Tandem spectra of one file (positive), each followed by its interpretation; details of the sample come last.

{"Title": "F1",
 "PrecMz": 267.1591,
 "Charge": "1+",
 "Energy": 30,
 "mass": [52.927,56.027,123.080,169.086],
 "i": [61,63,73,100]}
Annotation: Ion formula C15H23O4+; adduct and structure open. Confidence 0.92. Elutes at 10.1 min.

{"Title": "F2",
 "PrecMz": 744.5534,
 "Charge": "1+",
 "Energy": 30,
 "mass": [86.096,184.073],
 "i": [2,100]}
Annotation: C41H79NO8P+; most likely C41H78NO8P as [M+H]+. No structure assigned. Confidence 1.00. Elutes at 10.1 min.

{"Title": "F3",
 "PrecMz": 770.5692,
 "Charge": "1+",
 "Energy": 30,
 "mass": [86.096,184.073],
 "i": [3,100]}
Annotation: C43H81NO8P+; most likely C43H80NO8P as [M+H]+. No structure assigned. Likely class: Glycerophospholipids. Confidence 0.98. Elutes at 10.1 min.

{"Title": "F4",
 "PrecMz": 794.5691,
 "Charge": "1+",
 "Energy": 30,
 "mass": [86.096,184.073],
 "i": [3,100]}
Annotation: C45H81NO8P+; most likely C45H80NO8P as [M+H]+. No structure assigned. Confidence 1.00. Elutes at 10.2 min.

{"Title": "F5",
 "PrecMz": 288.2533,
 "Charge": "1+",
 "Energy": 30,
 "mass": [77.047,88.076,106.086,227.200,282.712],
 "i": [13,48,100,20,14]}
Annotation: [M+H]+ of C16H33NO3: Lauryl diethanolamide, CCCCCCCCCCCC(=O)N(CCO)CCO, or an isomer much like it. Likely class: Fatty Acyls. Confidence 0.98. Elutes at 10.2 min.
Possible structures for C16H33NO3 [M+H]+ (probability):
- Lauryl diethanolamide, CCCCCCCCCCCC(=O)N(CCO)CCO: 16%
- something else: 84%

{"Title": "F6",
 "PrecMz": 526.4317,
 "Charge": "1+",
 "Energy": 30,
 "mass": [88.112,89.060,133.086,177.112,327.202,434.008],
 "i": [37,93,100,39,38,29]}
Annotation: Ion formula C27H60NO8+; adduct and structure open. Confidence 0.99. Elutes at 10.2 min.

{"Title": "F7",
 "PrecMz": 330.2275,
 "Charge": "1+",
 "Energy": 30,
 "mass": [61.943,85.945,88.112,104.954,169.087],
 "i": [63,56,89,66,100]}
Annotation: Ion formula C17H32NO5+; adduct and structure open. Confidence 0.98. Elutes at 10.2 min.

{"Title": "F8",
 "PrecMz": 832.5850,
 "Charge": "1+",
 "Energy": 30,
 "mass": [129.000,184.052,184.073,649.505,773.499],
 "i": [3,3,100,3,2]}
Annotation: Level 3: PC 40:7 | C48H82NO8P | [M+H]+. Elutes at 10.2 min.

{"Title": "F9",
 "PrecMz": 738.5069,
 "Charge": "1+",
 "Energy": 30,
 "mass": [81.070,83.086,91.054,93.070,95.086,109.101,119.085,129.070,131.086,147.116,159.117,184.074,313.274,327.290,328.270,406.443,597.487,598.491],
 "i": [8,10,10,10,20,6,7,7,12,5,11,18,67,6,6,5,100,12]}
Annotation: Ion formula C41H73NO8P+; adduct and structure open. Confidence 0.99. Elutes at 10.2 min.

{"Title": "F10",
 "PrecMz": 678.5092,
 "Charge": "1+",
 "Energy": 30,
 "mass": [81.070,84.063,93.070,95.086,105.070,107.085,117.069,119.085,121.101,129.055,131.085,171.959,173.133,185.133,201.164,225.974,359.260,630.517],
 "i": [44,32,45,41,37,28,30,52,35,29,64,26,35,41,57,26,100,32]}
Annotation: Ion formula C43H68NO5+; adduct and structure open. Confidence 0.98. Elutes at 10.2 min.

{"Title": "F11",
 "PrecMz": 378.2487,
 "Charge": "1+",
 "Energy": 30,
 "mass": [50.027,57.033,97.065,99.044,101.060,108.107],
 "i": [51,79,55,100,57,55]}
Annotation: Ion formula C18H36NO7+; adduct and structure open. Confidence 0.92. Elutes at 10.2 min.

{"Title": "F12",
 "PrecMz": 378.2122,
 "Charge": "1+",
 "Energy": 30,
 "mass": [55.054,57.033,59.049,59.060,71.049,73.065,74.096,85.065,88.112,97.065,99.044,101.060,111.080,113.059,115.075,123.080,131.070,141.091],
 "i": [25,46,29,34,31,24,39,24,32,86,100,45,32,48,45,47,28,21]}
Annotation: Ion formula C17H32NO8+; adduct and structure open. Confidence 0.91. Elutes at 10.2 min.

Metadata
Sample origin: Caenorhabditis elegans
MS platform: Thermo Orbitrap ID-X Tribrid
Study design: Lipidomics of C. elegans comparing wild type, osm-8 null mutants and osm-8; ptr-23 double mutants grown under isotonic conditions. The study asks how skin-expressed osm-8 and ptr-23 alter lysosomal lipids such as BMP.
Genotype: osm-8(dr170) mutant
Method: positive mode lipidomics, C18
Time: day 1 adult
Medium: NGM plates with OP50, 51 mM NaCl
Material: whole worms (day 1 adults)
Project: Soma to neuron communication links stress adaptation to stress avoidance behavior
